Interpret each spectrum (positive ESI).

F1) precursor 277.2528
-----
(57.070 5%) <C4H9+>
(67.055 13%) <C5H7+>
(69.070 7%) <C5H9+>
(81.070 12%) <C6H9+ (loss of C13H24O)>
(83.086 6%) <C6H11+ (loss of C13H22O)>
(95.049 100%) <C6H7O+ (loss of C13H26)>
(95.086 8%) <C7H11+ (loss of C12H22O)>
(97.065 15%) <C6H9O+ (loss of C13H24)>
(109.065 8%) <C7H9O+ (loss of C12H24)>
(115.076 13%)
(125.060 6%)
(149.023 25%)
(157.050 10%)
(277.253 42%) <C19H33O+ (precursor)>
-----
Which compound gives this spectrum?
Ion formula C19H33O+; adduct and structure open. Confidence 1.00. Elutes at 6.8 min.
Ranked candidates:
- 1-(furan-2-yl)pentadecan-1-ol, CCCCCCCCCCCCCCC(O)c1ccco1 as [M+H-H2O]+: 0.08
- 2-[(E)-pentadec-1-enyl]furan, CCCCCCCCCCCCCC=Cc1ccco1 as [M+H]+: 0.06
- none of these: 0.86

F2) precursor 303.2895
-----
(57.070 100%) <C4H9+>
(59.050 20%) <C3H7O+>
(67.055 17%) <C5H7+>
(69.070 23%) <C5H9+>
(71.086 62%) <C5H11+>
(81.034 33%)
(81.070 24%) <C6H9+>
(85.101 55%) <C6H13+>
(90.977 33%)
(95.086 25%) <C7H11+>
(109.065 12%)
(121.102 16%) <C9H13+ (loss of C9H26O3)>
(135.117 14%) <C10H15+ (loss of C8H24O3)>
(162.907 13%)
-----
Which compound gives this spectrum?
Ion C18H39O3+, likely [M+H]+ of C18H38O3; structure open. Confidence 0.91. Elutes at 6.8 min.

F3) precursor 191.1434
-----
(81.070 28%) <C6H9+ (loss of C7H10O)>
(93.070 31%) <C7H9+ (loss of C6H10O)>
(95.086 40%) <C7H11+ (loss of C6H8O)>
(97.065 22%) <C6H9O+ (loss of C7H10)>
(107.086 35%) <C8H11+ (loss of C5H8O)>
(108.904 28%)
(119.049 30%) <C8H7O+ (loss of C5H12)>
(131.086 30%) <C10H11+ (loss of C3H8O)>
(146.097 23%)
(149.082 41%)
(149.096 48%) <C10H13O+ (loss of C3H6)>
(149.931 22%)
(173.133 100%) <C13H17+ (loss of H2O)>
(191.144 87%) <C13H19O+ (precursor)>
-----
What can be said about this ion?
Ion formula C13H19O+; adduct and structure open. Confidence 0.94. Elutes at 6.9 min.

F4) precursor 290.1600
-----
(91.889 16%)
(95.086 17%) <C7H11+ (loss of C6H13NO6)>
(97.065 23%) <C6H9O+ (loss of C7H15NO5)>
(101.060 25%) <C5H9O2+ (loss of C8H15NO4)>
(109.065 20%) <C7H9O+ (loss of C6H15NO5)>
(111.044 16%) <C6H7O2+ (loss of C7H17NO4)>
(121.101 16%) <C9H13+ (loss of C4H11NO6)>
(123.117 13%) <C9H15+ (loss of C4H9NO6)>
(127.076 29%) <C7H11O2+ (loss of C6H13NO4)>
(167.107 13%) <C10H15O2+ (loss of C3H9NO4)>
(169.086 100%) <C9H13O3+ (loss of C4H11NO3)>
(227.128 20%) <C12H19O4+ (loss of CH5NO2)>
(242.248 12%)
(273.134 13%) <C13H21O6+ (loss of NH3)>
-----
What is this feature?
Ion formula C13H24NO6+; adduct and structure open. Confidence 0.98. Elutes at 7.0 min.

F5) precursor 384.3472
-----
(57.070 32%) <C4H9+>
(69.070 39%) <C5H9+>
(81.070 31%) <C6H9+>
(83.086 42%) <C6H11+>
(95.086 57%) <C7H11+>
(97.065 31%) <C6H9O+>
(97.101 56%) <C7H13+>
(109.101 25%) <C8H13+>
(121.101 25%) <C9H13+>
(135.117 23%) <C10H15+>
(303.305 29%) <C22H39+ (loss of CH7NO3)>
(321.315 28%) <C22H41O+ (loss of CH5NO2)>
(338.342 100%) <C22H44NO+ (loss of CH2O2)>
(339.346 28%)
-----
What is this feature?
Ion C23H46NO3+, likely [M+H]+ of C23H45NO3; structure open. Confidence 0.97. Elutes at 7.0 min.

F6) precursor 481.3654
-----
(81.070 9%) <C6H9+>
(89.060 28%)
(95.086 14%) <C7H11+>
(133.086 13%)
(155.011 8%)
(165.092 10%) <C10H13O2+>
(170.980 9%)
(183.042 24%) <C10H8NaO2+>
(283.176 11%)
(319.261 14%) <C19H36NaO2+ (loss of C11H14O)>
(339.291 10%) <C21H39O3+ (loss of C9H11Na)>
(437.206 11%)
(437.265 12%)
(481.365 100%) <C30H50NaO3+ (precursor)>
-----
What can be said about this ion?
Ion formula C30H50NaO3+; adduct and structure open. Another ion of the same compound would help confirm this. Confidence 0.93. Elutes at 7.0 min.

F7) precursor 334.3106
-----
(55.055 7%) <C4H7+>
(57.070 17%) <C4H9+>
(67.055 14%) <C5H7+>
(69.070 11%) <C5H9+>
(81.034 5%) <C5H5O+>
(81.070 17%) <C6H9+>
(83.086 6%) <C6H11+>
(93.070 6%) <C7H9+>
(95.086 18%) <C7H11+>
(97.065 7%) <C6H9O+>
(109.101 9%) <C8H13+>
(115.076 6%)
(123.081 5%) <C8H11O+>
(334.310 100%) <C22H40NO+ (precursor)>
-----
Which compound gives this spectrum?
Ion formula C22H40NO+; adduct and structure open. Class: Fatty Acyls. Confidence 1.00. Elutes at 7.0 min.

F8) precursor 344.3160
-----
(57.070 43%) <C4H9+>
(67.055 26%) <C5H7+>
(69.070 36%) <C5H9+>
(71.086 51%) <C5H11+>
(81.070 54%) <C6H9+>
(83.086 46%) <C6H11+>
(95.086 33%) <C7H11+>
(97.101 49%) <C7H13+>
(109.101 24%) <C8H13+>
(123.117 27%) <C9H15+>
(141.128 34%) <C9H17O+>
(245.227 29%) <C18H29+ (loss of C2H13NO3)>
(263.237 28%) <C18H31O+ (loss of C2H11NO2)>
(299.258 100%) <C18H35O3+ (loss of C2H7N)>
-----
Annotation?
Ion formula C20H42NO3+; adduct and structure open. Confidence 1.00. Elutes at 7.1 min.

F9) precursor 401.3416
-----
(69.070 14%) <C5H9+>
(81.070 18%) <C6H9+>
(83.086 13%) <C6H11+>
(95.085 22%) <C7H11+>
(97.065 14%) <C6H9O+>
(109.101 24%) <C8H13+>
(121.102 16%) <C9H13+>
(133.102 24%) <C10H13+>
(135.117 12%) <C10H15+>
(157.101 20%) <C12H13+>
(365.320 27%) <C27H41+ (loss of 2 H2O)>
(383.332 100%) <C27H43O+ (loss of H2O)>
(384.335 26%)
(401.341 18%) <C27H45O2+ (precursor)>
-----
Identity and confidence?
Ion formula C27H45O2+; adduct and structure open. Confidence 1.00. Elutes at 7.1 min.

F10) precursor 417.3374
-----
(57.070 23%) <C4H9+>
(69.070 29%) <C5H9+>
(71.086 22%) <C5H11+>
(109.101 19%) <C8H13+>
(121.101 19%) <C9H13+>
(147.117 22%) <C11H15+>
(149.024 33%) <C8H5O3+>
(151.076 21%) <C9H11O2+>
(161.133 20%) <C12H17+>
(255.211 51%) <C19H27+ (loss of C8H18O3)>
(273.221 100%) <C19H29O+ (loss of C8H16O2)>
(274.225 20%)
(399.326 18%) <C27H43O2+ (loss of H2O)>
(417.336 23%) <C27H45O3+ (precursor)>
-----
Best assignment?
Ion formula C27H45O3+; adduct and structure open. Confidence 1.00. Elutes at 7.2 min.

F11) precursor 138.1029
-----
(56.050 44%) <C3H6N+ (loss of C4H6N2)>
(69.045 9%) <C3H5N2+ (loss of C4H7N)>
(81.045 15%) <C4H5N2+ (loss of C3H7N)>
(95.060 14%) <C5H7N2+ (loss of C2H5N)>
(96.056 20%) <C4H6N3+ (loss of C3H6)>
(97.040 9%)
(97.076 27%) <C5H9N2+ (loss of C2H3N)>
(98.071 100%) <C4H8N3+ (loss of C3H4)>
(99.055 8%)
(108.068 9%)
(111.055 65%)
(121.076 11%) <C7H9N2+ (loss of NH3)>
(122.072 56%) <C6H8N3+ (loss of CH4)>
(138.103 74%) <C7H12N3+ (precursor)>
-----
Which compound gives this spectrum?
Ion formula C7H12N3+; adduct and structure open. Confidence 0.96. Elutes at 7.6 min.

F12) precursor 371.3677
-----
(81.070 71%) <C6H9+>
(83.086 34%) <C6H11+>
(95.086 100%) <C7H11+>
(97.101 35%) <C7H13+>
(107.086 21%) <C8H11+>
(109.101 76%) <C8H13+>
(121.102 34%) <C9H13+>
(123.117 44%) <C9H15+>
(135.117 55%) <C10H15+>
(137.133 21%) <C10H17+>
(149.133 50%) <C11H17+>
(151.148 23%) <C11H19+>
(163.148 41%) <C12H19+>
(371.368 35%) <C27H47+ (precursor)>
-----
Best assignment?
Ion formula C27H47+; adduct and structure open. Class: Steroids and steroid derivatives. Confidence 1.00. Elutes at 8.0 min.

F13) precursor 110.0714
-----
(56.050 1%) <C3H6N+ (loss of C2H2N2)>
(68.050 6%) <C4H6N+ (loss of CH2N2)>
(69.045 19%) <C3H5N2+ (loss of C2H3N)>
(70.065 14%) <C4H8N+ (loss of CN2)>
(81.045 1%) <C4H5N2+ (loss of CH3N)>
(82.053 1%)
(82.065 1%)
(83.061 4%) <C4H7N2+ (loss of HCN)>
(88.004 7%)
(93.045 4%) <C5H5N2+ (loss of NH3)>
(94.065 2%)
(95.060 1%)
(97.010 3%)
(110.071 100%) <C5H8N3+ (precursor)>
-----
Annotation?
Ion formula C5H8N3+; adduct and structure open. Confidence 1.00. Elutes at 8.2 min.

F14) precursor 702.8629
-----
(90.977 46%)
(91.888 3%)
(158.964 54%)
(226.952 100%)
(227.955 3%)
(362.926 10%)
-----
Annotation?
Not annotated. Elutes at 8.3 min.

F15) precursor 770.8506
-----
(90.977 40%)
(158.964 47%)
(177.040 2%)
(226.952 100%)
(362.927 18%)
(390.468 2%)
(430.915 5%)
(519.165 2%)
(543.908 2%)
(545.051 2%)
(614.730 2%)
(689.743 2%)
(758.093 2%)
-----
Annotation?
Unassigned. Elutes at 8.3 min.

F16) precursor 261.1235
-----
(70.065 59%) <C4H8N+ (loss of C10H9NO3)>
(84.960 8%)
(86.060 15%) <C4H8NO+ (loss of C10H9NO2)>
(90.977 9%)
(98.060 12%) <C5H8NO+ (loss of C9H9NO2)>
(107.049 15%) <C7H7O+ (loss of C7H10N2O2)>
(114.055 13%) <C5H8NO2+ (loss of C9H9NO)>
(120.081 57%) <C8H10N+ (loss of C6H7NO3)>
(136.076 58%) <C8H10NO+ (loss of C6H7NO2)>
(155.082 8%) <C7H11N2O2+ (loss of C7H6O)>
(219.898 11%)
(233.128 9%) <C13H17N2O2+ (loss of CO)>
(237.909 31%)
(261.124 100%) <C14H17N2O3+ (precursor)>
-----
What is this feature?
cyclo(tyrosyl-prolyl), O=C1NC(Cc2ccc(O)cc2)C(=O)N2CCCC12 or a close isomer (C14H16N2O3, [M+H]+). Class: Carboxylic acids and derivatives. Confidence 0.96. Elutes at 8.8 min.
Ranked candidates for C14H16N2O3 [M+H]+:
- cyclo(tyrosyl-prolyl), O=C1NC(Cc2ccc(O)cc2)C(=O)N2CCCC12: 0.41
- cyclo(Phe-4-Hyp), O=C1C(Cc2ccccc2)N=C(O)C2CC(O)CN12: 0.08
- cyclo(-L-Phe-D-6-Hyp), O=C1C(Cc2ccccc2)N=C(O)C2(O)CCCN12: 0.07
- O=C1NC2CCCN(C2=O)C1Cc1ccc(O)cc1: 0.06
- none of these: 0.38

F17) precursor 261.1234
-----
(68.050 6%) <C4H6N+ (loss of C10H11NO3)>
(70.066 53%) <C4H8N+ (loss of C10H9NO3)>
(86.060 16%) <C4H8NO+ (loss of C10H9NO2)>
(90.977 5%)
(98.060 10%) <C5H8NO+ (loss of C9H9NO2)>
(107.049 12%) <C7H7O+ (loss of C7H10N2O2)>
(114.055 6%) <C5H8NO2+ (loss of C9H9NO)>
(120.081 53%) <C8H10N+ (loss of C6H7NO3)>
(136.076 45%) <C8H10NO+ (loss of C6H7NO2)>
(137.080 4%)
(149.023 6%) <C8H5O3+ (loss of C6H12N2)>
(155.082 9%) <C7H11N2O2+ (loss of C7H6O)>
(237.909 10%)
(261.124 100%) <C14H17N2O3+ (precursor)>
-----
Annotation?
Ion formula C14H17N2O3+; adduct and structure open. Class: Carboxylic acids and derivatives. Confidence 1.00. Elutes at 9.2 min.
